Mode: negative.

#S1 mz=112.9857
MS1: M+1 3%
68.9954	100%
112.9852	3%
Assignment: Ion C2F3O2-, likely [M-H]- of C2HF3O2; structure open. Likely class: Carboxylic acids and derivatives. RT = 415 s Collision energy 35.
Peak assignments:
  68.9954 CF3- loss of CO2
  112.9852 C2F3O2- (precursor)
Structure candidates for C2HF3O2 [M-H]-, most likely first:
  Trifluoroacetic acid, O=C(O)C(F)(F)F 0.49
  2,2-difluoro-2-hydroxyacetyl fluoride, O=C(F)C(O)(F)F 0.10
  difluoromethyl carbonofluoridate, O=C(F)OC(F)F 0.05
  other 0.36

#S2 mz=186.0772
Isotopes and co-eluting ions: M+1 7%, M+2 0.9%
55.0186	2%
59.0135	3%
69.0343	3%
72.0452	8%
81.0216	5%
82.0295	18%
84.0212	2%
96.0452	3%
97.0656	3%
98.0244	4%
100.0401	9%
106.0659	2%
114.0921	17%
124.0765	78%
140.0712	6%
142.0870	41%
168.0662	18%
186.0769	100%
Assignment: The ion is C8H12NO4-. RT = 413 s Collision energy 35.
Peak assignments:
  59.0135 C2H3O2-
  72.0452 C3H6NO-
  82.0295 C4H4NO-
  98.0244 C4H4NO2- loss of C4H8O2
  100.0401 C4H6NO2- loss of C4H6O2
  114.0921 C6H12NO- loss of C2O3
  124.0765 C7H10NO- loss of CH2O3
  140.0712 C7H10NO2- loss of CH2O2
  142.0870 C7H12NO2- loss of CO2
  168.0662 C8H10NO3- loss of H2O
  186.0769 C8H12NO4- (precursor)

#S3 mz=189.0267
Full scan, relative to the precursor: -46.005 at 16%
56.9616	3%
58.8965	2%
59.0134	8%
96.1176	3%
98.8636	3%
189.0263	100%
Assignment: Not annotated. RT = 391 s Collision energy 35.

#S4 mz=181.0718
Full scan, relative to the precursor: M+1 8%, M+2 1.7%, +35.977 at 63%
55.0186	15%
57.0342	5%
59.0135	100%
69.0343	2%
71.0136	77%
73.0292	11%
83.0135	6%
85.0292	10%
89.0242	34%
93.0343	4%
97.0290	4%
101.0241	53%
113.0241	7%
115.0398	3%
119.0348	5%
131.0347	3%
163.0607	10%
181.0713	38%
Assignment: [M-H]- of C6H14O6. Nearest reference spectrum Mannitol, OCC(O)C(O)C(O)C(O)CO; the fit is partial, so an isomer is as likely. Belongs to Organic oxygen compounds > Organooxygen compounds. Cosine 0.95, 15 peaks. RT = 405 s Collision energy 35.
Peak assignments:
  55.0186 C3H3O-
  57.0342 C3H5O-
  59.0135 C2H3O2-
  71.0136 C3H3O2-
  73.0292 C3H5O2-
  83.0135 C4H3O2- loss of C2H10O4
  85.0292 C4H5O2- loss of C2H8O4
  89.0242 C3H5O3- loss of C3H8O3
  97.0290 C5H5O2- loss of CH8O4
  101.0241 C4H5O3- loss of C2H8O3
  113.0241 C5H5O3- loss of CH8O3
  115.0398 C5H7O3- loss of CH6O3
  119.0348 C4H7O4- loss of C2H6O2
  131.0347 C5H7O4- loss of CH6O2
  163.0607 C6H11O5- loss of H2O
  181.0713 C6H13O6- (precursor)

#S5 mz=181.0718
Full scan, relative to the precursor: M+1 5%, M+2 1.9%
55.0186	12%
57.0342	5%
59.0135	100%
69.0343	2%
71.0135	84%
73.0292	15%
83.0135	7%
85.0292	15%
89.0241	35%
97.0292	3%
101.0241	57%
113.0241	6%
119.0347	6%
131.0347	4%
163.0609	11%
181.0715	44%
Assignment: C6H14O6, [M-H]-: Mannitol or an isomer (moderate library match). OCC(O)C(O)C(O)C(O)CO. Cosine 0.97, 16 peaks. RT = 414 s Collision energy 35.
Peak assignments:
  55.0186 C3H3O-
  57.0342 C3H5O-
  59.0135 C2H3O2-
  71.0135 C3H3O2-
  73.0292 C3H5O2-
  83.0135 C4H3O2- loss of C2H10O4
  85.0292 C4H5O2- loss of C2H8O4
  89.0241 C3H5O3- loss of C3H8O3
  97.0292 C5H5O2- loss of CH8O4
  101.0241 C4H5O3- loss of C2H8O3
  113.0241 C5H5O3- loss of CH8O3
  119.0347 C4H7O4- loss of C2H6O2
  131.0347 C5H7O4- loss of CH6O2
  163.0609 C6H11O5- loss of H2O
  181.0715 C6H13O6- (precursor)

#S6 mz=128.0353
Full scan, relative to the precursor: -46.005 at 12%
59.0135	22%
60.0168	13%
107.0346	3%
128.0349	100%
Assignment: The ion is C5H6NO3-. RT = 426 s Collision energy 35.
Peak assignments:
  59.0135 C2H3O2- loss of C3H3NO
  128.0349 C5H6NO3- (precursor)

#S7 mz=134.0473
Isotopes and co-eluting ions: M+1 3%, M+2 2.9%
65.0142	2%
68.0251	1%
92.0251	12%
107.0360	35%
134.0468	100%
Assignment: [M-H]-, C5H5N5, Nc1ncnc2[nH]cnc12, Adenine [level 2]. Belongs to Imidazopyrimidines. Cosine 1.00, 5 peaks. RT = 429 s Collision energy 35.
Peak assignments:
  65.0142 C3HN2- loss of C2H3N3
  92.0251 C4H2N3- loss of CH2N2
  107.0360 C4H3N4- loss of HCN
  134.0468 C5H4N5- (precursor)

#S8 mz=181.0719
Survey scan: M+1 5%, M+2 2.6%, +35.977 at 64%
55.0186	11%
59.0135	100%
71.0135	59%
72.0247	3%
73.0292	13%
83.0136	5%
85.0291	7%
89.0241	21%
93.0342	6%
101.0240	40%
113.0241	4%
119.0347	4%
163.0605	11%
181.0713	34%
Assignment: [M-H]- of C6H14O6. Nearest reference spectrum Mannitol, OCC(O)C(O)C(O)C(O)CO; the fit is partial, so an isomer is as likely. (Organooxygen compounds). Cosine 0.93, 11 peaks. RT = 400 s Collision energy 35.
Peak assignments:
  55.0186 C3H3O-
  59.0135 C2H3O2-
  71.0135 C3H3O2-
  73.0292 C3H5O2-
  83.0136 C4H3O2- loss of C2H10O4
  85.0291 C4H5O2- loss of C2H8O4
  89.0241 C3H5O3- loss of C3H8O3
  101.0240 C4H5O3- loss of C2H8O3
  113.0241 C5H5O3- loss of CH8O3
  119.0347 C4H7O4- loss of C2H6O2
  163.0605 C6H11O5- loss of H2O
  181.0713 C6H13O6- (precursor)

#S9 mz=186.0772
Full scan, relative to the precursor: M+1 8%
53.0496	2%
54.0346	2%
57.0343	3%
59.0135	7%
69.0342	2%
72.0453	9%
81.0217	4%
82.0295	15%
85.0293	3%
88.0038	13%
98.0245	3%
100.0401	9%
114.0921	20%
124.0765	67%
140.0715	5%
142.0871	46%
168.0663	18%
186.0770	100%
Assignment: The ion is C8H12NO4-. RT = 394 s Collision energy 35.
Peak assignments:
  57.0343 C3H5O-
  59.0135 C2H3O2-
  72.0453 C3H6NO-
  82.0295 C4H4NO-
  85.0293 C4H5O2-
  88.0038 C2H2NO3- loss of C6H10O
  98.0245 C4H4NO2- loss of C4H8O2
  100.0401 C4H6NO2- loss of C4H6O2
  114.0921 C6H12NO- loss of C2O3
  124.0765 C7H10NO- loss of CH2O3
  140.0715 C7H10NO2- loss of CH2O2
  142.0871 C7H12NO2- loss of CO2
  168.0663 C8H10NO3- loss of H2O
  186.0770 C8H12NO4- (precursor)

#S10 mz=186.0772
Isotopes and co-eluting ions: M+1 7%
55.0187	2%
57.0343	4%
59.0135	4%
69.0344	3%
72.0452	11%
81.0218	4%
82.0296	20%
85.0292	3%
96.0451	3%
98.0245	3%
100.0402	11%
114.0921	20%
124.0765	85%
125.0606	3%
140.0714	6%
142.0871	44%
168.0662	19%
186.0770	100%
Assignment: The ion is C8H12NO4-. RT = 403 s Collision energy 35.
Peak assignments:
  57.0343 C3H5O-
  59.0135 C2H3O2-
  72.0452 C3H6NO-
  82.0296 C4H4NO-
  100.0402 C4H6NO2- loss of C4H6O2
  114.0921 C6H12NO- loss of C2O3
  124.0765 C7H10NO- loss of CH2O3
  140.0714 C7H10NO2- loss of CH2O2
  142.0871 C7H12NO2- loss of CO2
  168.0662 C8H10NO3- loss of H2O
  186.0770 C8H12NO4- (precursor)

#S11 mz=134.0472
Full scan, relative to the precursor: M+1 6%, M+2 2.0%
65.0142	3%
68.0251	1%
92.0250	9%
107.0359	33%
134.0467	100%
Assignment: Level 2: Adenine | C5H5N5 | [M-H]- | n1cnc(N)c2nc[nH]c12. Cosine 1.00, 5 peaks. RT = 402 s Collision energy 35.
Peak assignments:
  65.0142 C3HN2- loss of C2H3N3
  92.0250 C4H2N3- loss of CH2N2
  107.0359 C4H3N4- loss of HCN
  134.0467 C5H4N5- (precursor)

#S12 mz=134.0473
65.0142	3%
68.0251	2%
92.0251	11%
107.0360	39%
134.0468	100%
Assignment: [M-H]-, C5H5N5, Nc1ncnc2[nH]cnc12, Adenine [level 2]. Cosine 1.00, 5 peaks. RT = 420 s Collision energy 35.
Peak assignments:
  65.0142 C3HN2- loss of C2H3N3
  92.0251 C4H2N3- loss of CH2N2
  107.0360 C4H3N4- loss of HCN
  134.0468 C5H4N5- (precursor)

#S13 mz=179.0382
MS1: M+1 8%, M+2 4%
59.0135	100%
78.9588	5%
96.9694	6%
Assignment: Best ion formula, uncertain: C6H11O4S-. RT = 412 s Collision energy 35.
Peak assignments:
  59.0135 C2H3O2-

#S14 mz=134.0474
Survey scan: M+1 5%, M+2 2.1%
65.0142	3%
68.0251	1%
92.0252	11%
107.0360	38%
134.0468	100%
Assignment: [M-H]- of C5H5N5: Adenine, Nc1nc[nH]c2ncnc1-2. RT = 398 s Collision energy 35.
Peak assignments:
  65.0142 C3HN2- loss of C2H3N3
  92.0252 C4H2N3- loss of CH2N2
  107.0360 C4H3N4- loss of HCN
  134.0468 C5H4N5- (precursor)
Structure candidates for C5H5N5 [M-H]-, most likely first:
  Adenine, Nc1nc[nH]c2ncnc1-2 0.95
  other 0.05

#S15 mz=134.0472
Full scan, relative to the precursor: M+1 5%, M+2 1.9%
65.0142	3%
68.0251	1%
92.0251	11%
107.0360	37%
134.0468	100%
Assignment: [M-H]- of C5H5N5: Adenine, Nc1nc[nH]c2ncnc1-2. RT = 412 s Collision energy 35.
Peak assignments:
  65.0142 C3HN2- loss of C2H3N3
  92.0251 C4H2N3- loss of CH2N2
  107.0360 C4H3N4- loss of HCN
  134.0468 C5H4N5- (precursor)
Structure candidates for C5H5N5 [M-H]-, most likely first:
  Adenine, Nc1nc[nH]c2ncnc1-2 0.95
  other 0.05

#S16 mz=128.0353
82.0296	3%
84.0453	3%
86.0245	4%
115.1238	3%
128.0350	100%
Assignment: The ion is C5H6NO3-. RT = 395 s Collision energy 35.
Peak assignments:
  82.0296 C4H4NO- loss of CH2O2
  84.0453 C4H6NO- loss of CO2
  86.0245 C3H4NO2- loss of C2H2O
  128.0350 C5H6NO3- (precursor)

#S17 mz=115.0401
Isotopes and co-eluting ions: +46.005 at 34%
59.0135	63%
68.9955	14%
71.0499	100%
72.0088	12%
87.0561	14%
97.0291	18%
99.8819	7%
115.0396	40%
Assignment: The ion is C5H7O3-. RT = 415 s Collision energy 35.
Peak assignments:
  59.0135 C2H3O2- loss of C3H4O
  71.0499 C4H7O- loss of CO2
  97.0291 C5H5O2- loss of H2O
  115.0396 C5H7O3- (precursor)

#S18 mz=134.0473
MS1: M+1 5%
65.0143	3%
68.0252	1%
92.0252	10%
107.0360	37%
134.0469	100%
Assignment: [M-H]- of C5H5N5: Adenine, Nc1nc[nH]c2ncnc1-2. RT = 424 s Collision energy 35.
Peak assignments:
  65.0143 C3HN2- loss of C2H3N3
  92.0252 C4H2N3- loss of CH2N2
  107.0360 C4H3N4- loss of HCN
  134.0469 C5H4N5- (precursor)
Structure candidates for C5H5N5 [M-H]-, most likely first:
  Adenine, Nc1nc[nH]c2ncnc1-2 0.95
  other 0.05

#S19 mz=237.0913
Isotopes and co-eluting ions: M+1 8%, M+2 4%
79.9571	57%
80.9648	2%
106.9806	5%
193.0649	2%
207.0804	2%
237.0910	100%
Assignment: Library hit: 4-(2-Hydroxyethyl)-1-piperazineethanesulfonic acid; C8H18N2O4S; [M-H]-; C1CN(CCS(=O)(=O)O)CCN1CCO. Compound class: Organoheterocyclic compounds > Diazinanes. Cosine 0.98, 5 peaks. RT = 429 s Collision energy 35.
Peak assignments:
  80.9648 HO3S-
  106.9806 C2H3O3S-
  193.0649 C6H13N2O3S- loss of C2H4O
  207.0804 C7H15N2O3S- loss of CH2O
  237.0910 C8H17N2O4S- (precursor)

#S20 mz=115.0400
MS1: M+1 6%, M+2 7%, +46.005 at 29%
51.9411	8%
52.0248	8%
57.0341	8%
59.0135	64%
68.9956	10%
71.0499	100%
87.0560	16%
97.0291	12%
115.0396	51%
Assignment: The ion is C5H7O3-. RT = 395 s Collision energy 35.
Peak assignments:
  57.0341 C3H5O- loss of C2H2O2
  59.0135 C2H3O2- loss of C3H4O
  71.0499 C4H7O- loss of CO2
  97.0291 C5H5O2- loss of H2O
  115.0396 C5H7O3- (precursor)

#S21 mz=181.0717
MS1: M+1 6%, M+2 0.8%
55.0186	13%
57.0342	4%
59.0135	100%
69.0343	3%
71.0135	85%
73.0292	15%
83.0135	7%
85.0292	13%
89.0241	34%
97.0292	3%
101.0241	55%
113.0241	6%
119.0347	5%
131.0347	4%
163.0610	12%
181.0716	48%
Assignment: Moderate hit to Mannitol, OCC(O)C(O)C(O)C(O)CO; C6H14O6 as [M-H]-. The formula is firmer than the structure. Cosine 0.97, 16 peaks. RT = 396 s Collision energy 35.
Peak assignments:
  55.0186 C3H3O-
  57.0342 C3H5O-
  59.0135 C2H3O2-
  71.0135 C3H3O2-
  73.0292 C3H5O2-
  83.0135 C4H3O2- loss of C2H10O4
  85.0292 C4H5O2- loss of C2H8O4
  89.0241 C3H5O3- loss of C3H8O3
  97.0292 C5H5O2- loss of CH8O4
  101.0241 C4H5O3- loss of C2H8O3
  113.0241 C5H5O3- loss of CH8O3
  119.0347 C4H7O4- loss of C2H6O2
  131.0347 C5H7O4- loss of CH6O2
  163.0610 C6H11O5- loss of H2O
  181.0716 C6H13O6- (precursor)

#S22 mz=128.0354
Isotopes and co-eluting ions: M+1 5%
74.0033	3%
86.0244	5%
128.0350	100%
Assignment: The ion is C5H6NO3-. RT = 405 s Collision energy 35.
Peak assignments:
  86.0244 C3H4NO2- loss of C2H2O
  128.0350 C5H6NO3- (precursor)

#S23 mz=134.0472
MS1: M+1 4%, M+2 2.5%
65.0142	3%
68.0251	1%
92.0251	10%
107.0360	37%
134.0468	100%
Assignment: [M-H]- of C5H5N5: Adenine, Nc1nc[nH]c2ncnc1-2. RT = 407 s Collision energy 35.
Peak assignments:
  65.0142 C3HN2- loss of C2H3N3
  92.0251 C4H2N3- loss of CH2N2
  107.0360 C4H3N4- loss of HCN
  134.0468 C5H4N5- (precursor)
Structure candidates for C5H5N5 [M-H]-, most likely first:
  Adenine, Nc1nc[nH]c2ncnc1-2 0.95
  other 0.05

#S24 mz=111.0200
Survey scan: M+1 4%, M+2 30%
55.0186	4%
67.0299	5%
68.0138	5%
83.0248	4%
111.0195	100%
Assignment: Ion C4H3N2O2-, likely [M-H]- of C4H4N2O2; structure open. RT = 400 s Collision energy 35.
Peak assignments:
  55.0186 C3H3O- loss of CN2O
  67.0299 C3H3N2- loss of CO2
  68.0138 C3H2NO- loss of HNCO
  83.0248 C3H3N2O- loss of CO
  111.0195 C4H3N2O2- (precursor)
Structure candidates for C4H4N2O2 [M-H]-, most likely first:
  Uracil, O=c1cc[nH]c(=O)[nH]1 0.32
  other 0.68

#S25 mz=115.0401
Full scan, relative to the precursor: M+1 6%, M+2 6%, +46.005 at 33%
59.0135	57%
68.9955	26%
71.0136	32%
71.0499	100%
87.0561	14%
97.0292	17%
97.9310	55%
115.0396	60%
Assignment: The ion is C5H7O3-. RT = 400 s Collision energy 35.
Peak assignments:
  59.0135 C2H3O2- loss of C3H4O
  71.0136 C3H3O2- loss of C2H4O
  71.0499 C4H7O- loss of CO2
  97.0292 C5H5O2- loss of H2O
  115.0396 C5H7O3- (precursor)

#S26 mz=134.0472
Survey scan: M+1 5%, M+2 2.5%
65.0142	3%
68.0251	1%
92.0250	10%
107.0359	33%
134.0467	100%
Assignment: [M-H]- of C5H5N5: Adenine, Nc1nc[nH]c2ncnc1-2. RT = 393 s Collision energy 35.
Peak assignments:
  65.0142 C3HN2- loss of C2H3N3
  92.0250 C4H2N3- loss of CH2N2
  107.0359 C4H3N4- loss of HCN
  134.0467 C5H4N5- (precursor)
Structure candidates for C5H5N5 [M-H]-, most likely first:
  Adenine, Nc1nc[nH]c2ncnc1-2 0.95
  other 0.05

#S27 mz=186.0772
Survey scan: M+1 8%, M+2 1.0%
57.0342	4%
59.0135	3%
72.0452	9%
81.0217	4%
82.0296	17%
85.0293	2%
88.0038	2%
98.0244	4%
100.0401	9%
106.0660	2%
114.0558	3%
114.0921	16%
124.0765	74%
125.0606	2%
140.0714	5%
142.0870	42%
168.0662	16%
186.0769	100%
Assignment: The ion is C8H12NO4-. RT = 399 s Collision energy 35.
Peak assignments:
  57.0342 C3H5O-
  59.0135 C2H3O2-
  72.0452 C3H6NO-
  82.0296 C4H4NO-
  98.0244 C4H4NO2- loss of C4H8O2
  100.0401 C4H6NO2- loss of C4H6O2
  114.0558 C5H8NO2- loss of C3H4O2
  114.0921 C6H12NO- loss of C2O3
  124.0765 C7H10NO- loss of CH2O3
  140.0714 C7H10NO2- loss of CH2O2
  142.0870 C7H12NO2- loss of CO2
  168.0662 C8H10NO3- loss of H2O
  186.0769 C8H12NO4- (precursor)

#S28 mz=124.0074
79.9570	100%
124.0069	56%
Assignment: [M-H]- of C2H7NO3S: Taurine, NCCS(=O)(=O)O. RT = 418 s Collision energy 35.
Structure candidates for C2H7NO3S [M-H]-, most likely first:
  Taurine, NCCS(=O)(=O)O 0.97
  other 0.03

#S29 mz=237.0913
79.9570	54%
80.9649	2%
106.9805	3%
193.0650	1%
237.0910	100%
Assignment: Neutral formula C8H18N2O4S ([M-H]-); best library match 4-(2-Hydroxyethyl)-1-piperazineethanesulfonic acid, SMILES O=S(=O)(O)CCN1CCN(CCO)CC1. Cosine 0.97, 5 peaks. RT = 424 s Collision energy 35.
Peak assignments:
  80.9649 HO3S-
  106.9805 C2H3O3S-
  193.0650 C6H13N2O3S- loss of C2H4O
  237.0910 C8H17N2O4S- (precursor)

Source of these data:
Source: Homo sapiens
Instrument: Thermo Orbitrap Fusion Lumos Tribrid
Clinical group: leukemia
Method: HILIC negative mode
Material: pre-infusion CD19 CAR-T cells
This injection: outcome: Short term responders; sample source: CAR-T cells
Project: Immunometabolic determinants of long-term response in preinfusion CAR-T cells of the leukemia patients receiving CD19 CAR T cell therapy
